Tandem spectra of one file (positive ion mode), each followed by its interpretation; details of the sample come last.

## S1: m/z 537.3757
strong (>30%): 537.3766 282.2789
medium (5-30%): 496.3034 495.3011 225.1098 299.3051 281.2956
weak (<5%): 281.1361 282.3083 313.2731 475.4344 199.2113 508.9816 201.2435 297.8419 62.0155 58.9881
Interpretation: Unknown. Observed at 9.0 min.

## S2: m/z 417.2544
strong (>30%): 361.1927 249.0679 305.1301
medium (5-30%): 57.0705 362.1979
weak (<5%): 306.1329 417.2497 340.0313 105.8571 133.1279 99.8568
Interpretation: Likely formula C25H37O3P ([M+H]+, ion C25H38O3P+). Class: Benzene and substituted derivatives. (p = 0.91). Observed at 9.0 min.
Peaks: 361.1927 C21H30O3P+ loss of C4H8; 305.1301 C17H22O3P+ loss of C8H16; 249.0679 C13H14O3P+ loss of C12H24; 57.0705 C4H9+
Possible structures for C25H37O3P [M+H]+ (probability): CC(C)(C)c1ccc(OP(C)(=O)Oc2ccc(C(C)(C)C)cc2C(C)(C)C)cc1 (in silico), p=0.08; Cc1ccc(OP(O)Oc2ccc(C(C)(C)C)cc2C(C)(C)C)c(C(C)(C)C)c1, p=0.05; Cc1cc(C(C)(C)C)ccc1OP(O)Oc1ccc(C(C)(C)C)cc1C(C)(C)C, p=0.04; not listed, p=0.83

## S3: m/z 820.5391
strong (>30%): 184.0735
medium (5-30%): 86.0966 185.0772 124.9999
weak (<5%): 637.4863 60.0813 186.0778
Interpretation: Unassigned. Observed at 9.1 min.

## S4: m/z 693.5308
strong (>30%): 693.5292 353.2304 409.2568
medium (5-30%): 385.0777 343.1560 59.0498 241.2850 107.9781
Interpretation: Unknown. Observed at 9.1 min.

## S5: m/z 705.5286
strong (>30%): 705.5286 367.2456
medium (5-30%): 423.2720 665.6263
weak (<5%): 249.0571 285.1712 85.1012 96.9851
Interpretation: No annotation. Observed at 9.2 min.

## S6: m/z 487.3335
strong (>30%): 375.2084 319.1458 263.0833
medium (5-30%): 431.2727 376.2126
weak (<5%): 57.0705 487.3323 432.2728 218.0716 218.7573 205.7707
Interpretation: Likely formula C30H47O3P ([M+H]+, ion C30H48O3P+). (p = 0.98). Observed at 9.2 min.
Peaks: 487.3323 C30H48O3P+ (precursor); 431.2727 C26H40O3P+ loss of C4H8; 375.2084 C22H32O3P+ loss of C8H16; 319.1458 C18H24O3P+ loss of C12H24; 263.0833 C14H16O3P+; 57.0705 C4H9+
Possible structures for C30H47O3P [M+H]+ (probability): CCP(=O)(Oc1ccc(C(C)(C)C)cc1C(C)(C)C)Oc1ccc(C(C)(C)C)cc1C(C)(C)C (in silico), p=0.08; bis(2,4-ditert-butyl-6-methylphenyl) hydrogen phosphite, Cc1cc(C(C)(C)C)cc(C(C)(C)C)c1OP(O)Oc1c(C)cc(C(C)(C)C)cc1C(C)(C)C, p=0.06; bis(2,4-ditert-butylphenyl) ethyl phosphite, CCOP(Oc1ccc(C(C)(C)C)cc1C(C)(C)C)Oc1ccc(C(C)(C)C)cc1C(C)(C)C, p=0.04; bis(2,6-ditert-butyl-4-methylphenyl) hydrogen phosphite, Cc1cc(C(C)(C)C)c(OP(O)Oc2c(C(C)(C)C)cc(C)cc2C(C)(C)C)c(C(C)(C)C)c1, p=0.04; not listed, p=0.78

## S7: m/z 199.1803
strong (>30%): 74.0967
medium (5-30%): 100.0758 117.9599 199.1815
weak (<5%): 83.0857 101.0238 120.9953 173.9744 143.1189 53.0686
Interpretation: Likely formula C11H22N2O ([M+H]+, ion C11H23N2O+). Class: Organic carbonic acids and derivatives. (p = 0.97). Observed at 9.3 min.
Peaks: 199.1815 C11H23N2O+ (precursor); 100.0758 C5H10NO+ loss of C6H13N; 83.0857 C6H11+ loss of C5H12N2O; 74.0967 C4H12N+ loss of C7H11NO
Possible structures for C11H22N2O [M+H]+ (probability): 3-cyclohexyl-1,1-diethylurea, CCN(CC)C(=O)NC1CCCCC1, p=0.35; not listed, p=0.65

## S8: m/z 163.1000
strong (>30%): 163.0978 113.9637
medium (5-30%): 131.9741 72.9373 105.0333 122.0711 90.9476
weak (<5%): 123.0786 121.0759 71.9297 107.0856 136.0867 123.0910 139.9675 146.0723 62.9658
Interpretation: Not annotated. Observed at 9.3 min.

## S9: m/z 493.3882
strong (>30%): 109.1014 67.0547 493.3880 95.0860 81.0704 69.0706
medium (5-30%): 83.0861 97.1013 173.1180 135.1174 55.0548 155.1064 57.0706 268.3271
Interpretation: Composition C30H53O5+; not identified further. (p = 0.92). Observed at 9.4 min.
Peaks: 493.3880 C30H53O5+ (precursor); 173.1180 C9H17O3+; 155.1064 C9H15O2+; 135.1174 C10H15+; 109.1014 C8H13+; 97.1013 C7H13+; 95.0860 C7H11+; 83.0861 C6H11+; 81.0704 C6H9+; 69.0706 C5H9+; 67.0547 C5H7+; 57.0706 C4H9+; 55.0548 C4H7+

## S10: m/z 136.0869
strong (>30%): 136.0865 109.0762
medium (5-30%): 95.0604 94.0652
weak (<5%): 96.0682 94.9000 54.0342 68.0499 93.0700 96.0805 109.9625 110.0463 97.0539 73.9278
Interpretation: Composition C7H10N3+; not identified further. (p = 1.00). Observed at 9.4 min.
Peaks: 136.0865 C7H10N3+ (precursor); 109.0762 C6H9N2+ loss of HCN; 96.0805 C6H10N+ loss of CN2; 95.0604 C5H7N2+ loss of C2H3N; 94.0652 C6H8N+ loss of CH2N2; 68.0499 C4H6N+ loss of C3H4N2; 54.0342 C3H4N+ loss of C4H6N2

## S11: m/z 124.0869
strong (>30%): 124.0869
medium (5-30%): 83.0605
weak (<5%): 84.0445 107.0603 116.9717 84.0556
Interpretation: Composition C6H10N3+; not identified further. (p = 1.00). Observed at 9.5 min.
Peaks: 124.0869 C6H10N3+ (precursor); 107.0603 C6H7N2+ loss of NH3; 84.0556 C3H6N3+ loss of C3H4; 83.0605 C4H7N2+ loss of C2H3N

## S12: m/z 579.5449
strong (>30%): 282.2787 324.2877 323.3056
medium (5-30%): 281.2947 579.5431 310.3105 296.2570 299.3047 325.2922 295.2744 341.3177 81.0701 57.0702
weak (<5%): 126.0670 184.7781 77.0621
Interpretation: Likely formula C36H70N2O3 ([M+H]+, ion C36H71N2O3+). (p = 0.96). Observed at 9.6 min.
Peaks: 579.5431 C36H71N2O3+ (precursor); 341.3177 C20H41N2O2+; 323.3056 C20H39N2O+; 310.3105 C20H40NO+; 295.2744 C18H35N2O+; 282.2787 C18H36NO+; 281.2947 C18H37N2+; 81.0701 C6H9+; 57.0702 C4H9+
Possible structures for C36H70N2O3 [M+H]+ (probability): CCCCCCCCCCCCCCCC(=O)NCCN(C(C)=O)C(=O)CCCCCCCCCCCCCCC (in silico), p=0.22; not listed, p=0.78

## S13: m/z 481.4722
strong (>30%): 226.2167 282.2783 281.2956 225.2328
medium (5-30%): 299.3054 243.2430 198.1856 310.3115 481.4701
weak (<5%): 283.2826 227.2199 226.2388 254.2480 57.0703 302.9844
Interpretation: Likely formula C30H60N2O2 ([M+H]+, ion C30H61N2O2+). (p = 0.97). Observed at 9.7 min.
Peaks: 481.4701 C30H61N2O2+ (precursor); 310.3115 C20H40NO+ loss of C10H21NO; 299.3054 C18H39N2O+ loss of C12H22O; 282.2783 C18H36NO+ loss of C12H25NO; 281.2956 C18H37N2+; 243.2430 C14H31N2O+; 226.2167 C14H28NO+; 225.2328 C14H29N2+; 198.1856 C12H24NO+
Possible structures for C30H60N2O2 [M+H]+ (probability): CCCCCCCCCCCCCCCC(=O)NCCNC(=O)CCCCCCCCCCC (in silico), p=0.18; not listed, p=0.82

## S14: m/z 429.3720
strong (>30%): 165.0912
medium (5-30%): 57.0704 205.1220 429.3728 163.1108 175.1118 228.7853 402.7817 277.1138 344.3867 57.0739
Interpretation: Composition C29H49O2+; not identified further. Class: Prenol lipids. (p = 0.95). Observed at 9.7 min.
Peaks: 429.3728 C29H49O2+ (precursor); 205.1220 C13H17O2+; 175.1118 C12H15O+; 165.0912 C10H13O2+; 57.0704 C4H9+
Possible structures (probability): Cc1c(C)c2c(c(C)c1O)CCC(C)(C=CCC(C)CCCC(C)CCCC(C)C)O2 as [M+H]+, p=0.25; 13-hydroxy-alpha-tocopherol, Cc1c(C)c2c(c(C)c1O)CCC(C)(CCCC(C)CCCC(C)CCCC(C)CO)O2 as [M+H-H2O]+, p=0.05; C=C(C)C(CCC(C)CCCC(C)C)CCC1(C)CCc2c(C)c(O)c(C)c(C)c2O1 as [M+H]+, p=0.04; Cc1c(C)c2c(c(C)c1O)CCC(C)(CCCC(C)CCCC(C)CCCC(C)(C)O)O2 as [M+H-H2O]+, p=0.04; not listed, p=0.62

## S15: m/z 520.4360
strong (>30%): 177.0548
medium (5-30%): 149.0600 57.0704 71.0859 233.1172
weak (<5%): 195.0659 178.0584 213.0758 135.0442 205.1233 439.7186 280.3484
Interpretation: Likely formula C32H54O4 ([M+NH4]+, ion C32H58NO4+). (p = 0.98). Observed at 10.0 min.
Peaks: 233.1172 C14H17O3+; 195.0659 C10H11O4+; 177.0548 C10H9O3+; 149.0600 C9H9O2+; 71.0859 C5H11+; 57.0704 C4H9+

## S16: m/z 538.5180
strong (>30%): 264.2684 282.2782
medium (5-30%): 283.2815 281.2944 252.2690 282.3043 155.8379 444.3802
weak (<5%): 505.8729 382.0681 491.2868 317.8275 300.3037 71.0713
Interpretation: [M+H]+ of Cer 18:1;O2/16:0, C34H67NO3 (rule-based lipid annotation). Double-bond positions are not determined. Observed at 10.3 min.
Peaks: 264.2684 C18H34N+; 252.2690 C17H34N+

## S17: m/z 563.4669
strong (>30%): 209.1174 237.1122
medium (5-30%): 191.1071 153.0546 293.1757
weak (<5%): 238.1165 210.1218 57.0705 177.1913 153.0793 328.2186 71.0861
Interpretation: Composition C35H63O5+; not identified further. (p = 0.98). Observed at 10.3 min.
Peaks: 293.1757 C17H25O4+; 237.1122 C13H17O4+; 209.1174 C12H17O3+; 191.1071 C12H15O2+; 153.0546 C8H9O3+

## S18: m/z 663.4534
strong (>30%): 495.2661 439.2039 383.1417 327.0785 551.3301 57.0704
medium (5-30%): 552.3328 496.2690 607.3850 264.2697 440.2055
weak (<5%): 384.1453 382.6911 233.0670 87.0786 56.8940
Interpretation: No confident match or formula. Observed at 10.4 min.

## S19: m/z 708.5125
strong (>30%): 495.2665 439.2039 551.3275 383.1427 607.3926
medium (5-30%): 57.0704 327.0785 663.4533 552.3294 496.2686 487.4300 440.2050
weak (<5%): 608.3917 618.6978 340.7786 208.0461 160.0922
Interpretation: Unassigned. Observed at 10.4 min.

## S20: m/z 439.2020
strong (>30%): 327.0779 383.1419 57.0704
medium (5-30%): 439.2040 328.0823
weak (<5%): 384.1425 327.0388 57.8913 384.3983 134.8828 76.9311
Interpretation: Likely formula C26H31O4P ([M+H]+, ion C26H32O4P+). (p = 0.98). Observed at 10.5 min.
Peaks: 439.2040 C26H32O4P+ (precursor); 383.1419 C22H24O4P+ loss of C4H8; 327.0779 C18H16O4P+ loss of C8H16; 57.0704 C4H9+
Possible structures for C26H31O4P [M+H]+ (probability): bis(4-tert-butylphenyl) phenyl phosphate, CC(C)(C)c1ccc(OP(=O)(Oc2ccccc2)Oc2ccc(C(C)(C)C)cc2)cc1, p=0.16; bis(2-tert-butylphenyl) phenyl phosphate, CC(C)(C)c1ccccc1OP(=O)(Oc1ccccc1)Oc1ccccc1C(C)(C)C, p=0.15; (2,4-ditert-butylphenyl) diphenyl phosphate, CC(C)(C)c1ccc(OP(=O)(Oc2ccccc2)Oc2ccccc2)c(C(C)(C)C)c1, p=0.05; bis(3-tert-butylphenyl) phenyl phosphate, CC(C)(C)c1cccc(OP(=O)(Oc2ccccc2)Oc2cccc(C(C)(C)C)c2)c1, p=0.03; not listed, p=0.61

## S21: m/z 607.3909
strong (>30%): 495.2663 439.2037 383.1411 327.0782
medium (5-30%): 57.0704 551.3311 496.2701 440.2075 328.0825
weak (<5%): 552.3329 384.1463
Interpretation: Likely formula C38H55O4P ([M+H]+, ion C38H56O4P+). (p = 0.96). Observed at 10.5 min.
Peaks: 551.3311 C34H48O4P+ loss of C4H8; 495.2663 C30H40O4P+ loss of C8H16; 439.2037 C26H32O4P+ loss of C12H24; 383.1411 C22H24O4P+; 327.0782 C18H16O4P+; 57.0704 C4H9+
Possible structures for C38H55O4P [M+H]+ (probability): CC(C)(C)c1ccc(OP(=O)(Oc2ccc(C(C)(C)C)cc2C(C)(C)C)Oc2ccc(C(C)(C)C)cc2C(C)(C)C)cc1 (in silico), p=0.15; (2-tert-butylphenyl) bis(2,4-ditert-butylphenyl) phosphate, CC(C)(C)c1ccc(OP(=O)(Oc2ccccc2C(C)(C)C)Oc2ccc(C(C)(C)C)cc2C(C)(C)C)c(C(C)(C)C)c1, p=0.14; not listed, p=0.71

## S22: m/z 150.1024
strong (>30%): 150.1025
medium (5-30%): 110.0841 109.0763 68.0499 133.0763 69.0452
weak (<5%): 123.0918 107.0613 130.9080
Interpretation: Composition C8H12N3+; not identified further. (p = 1.00). Observed at 10.6 min.
Peaks: 150.1025 C8H12N3+ (precursor); 133.0763 C8H9N2+ loss of NH3; 123.0918 C7H11N2+ loss of HCN; 109.0763 C6H9N2+ loss of C2H3N; 107.0613 C6H7N2+ loss of C2H5N; 69.0452 C3H5N2+ loss of C5H7N; 68.0499 C4H6N+ loss of C4H6N2

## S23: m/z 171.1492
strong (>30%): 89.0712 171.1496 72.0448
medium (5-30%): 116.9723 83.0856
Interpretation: Likely formula C9H18N2O ([M+H]+, ion C9H19N2O+). (p = 0.95). Observed at 10.7 min.
Peaks: 171.1496 C9H19N2O+ (precursor); 89.0712 C3H9N2O+ loss of C6H10; 83.0856 C6H11+ loss of C3H8N2O; 72.0448 C3H6NO+ loss of C6H13N
Possible structures for C9H18N2O [M+H]+ (probability): 3-Cyclohexyl-1,1-dimethylurea, CN(C)C(=O)NC1CCCCC1, p=0.35; not listed, p=0.65

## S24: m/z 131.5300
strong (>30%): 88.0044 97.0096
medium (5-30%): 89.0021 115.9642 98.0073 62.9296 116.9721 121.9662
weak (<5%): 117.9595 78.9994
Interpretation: No annotation. Observed at 11.2 min.

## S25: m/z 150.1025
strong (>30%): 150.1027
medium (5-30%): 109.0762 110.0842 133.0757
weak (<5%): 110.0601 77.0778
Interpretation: Composition C8H12N3+; not identified further. (p = 1.00). Observed at 11.5 min.
Peaks: 150.1027 C8H12N3+ (precursor); 133.0757 C8H9N2+ loss of NH3; 109.0762 C6H9N2+ loss of C2H3N

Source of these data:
Sample origin: Mus musculus
MS platform: Q Exactive
Preparation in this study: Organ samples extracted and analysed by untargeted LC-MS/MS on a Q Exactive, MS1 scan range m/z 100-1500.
Run details: material: thymus; sex: female
Dataset: ABX 3D Mouse Plates 22-28
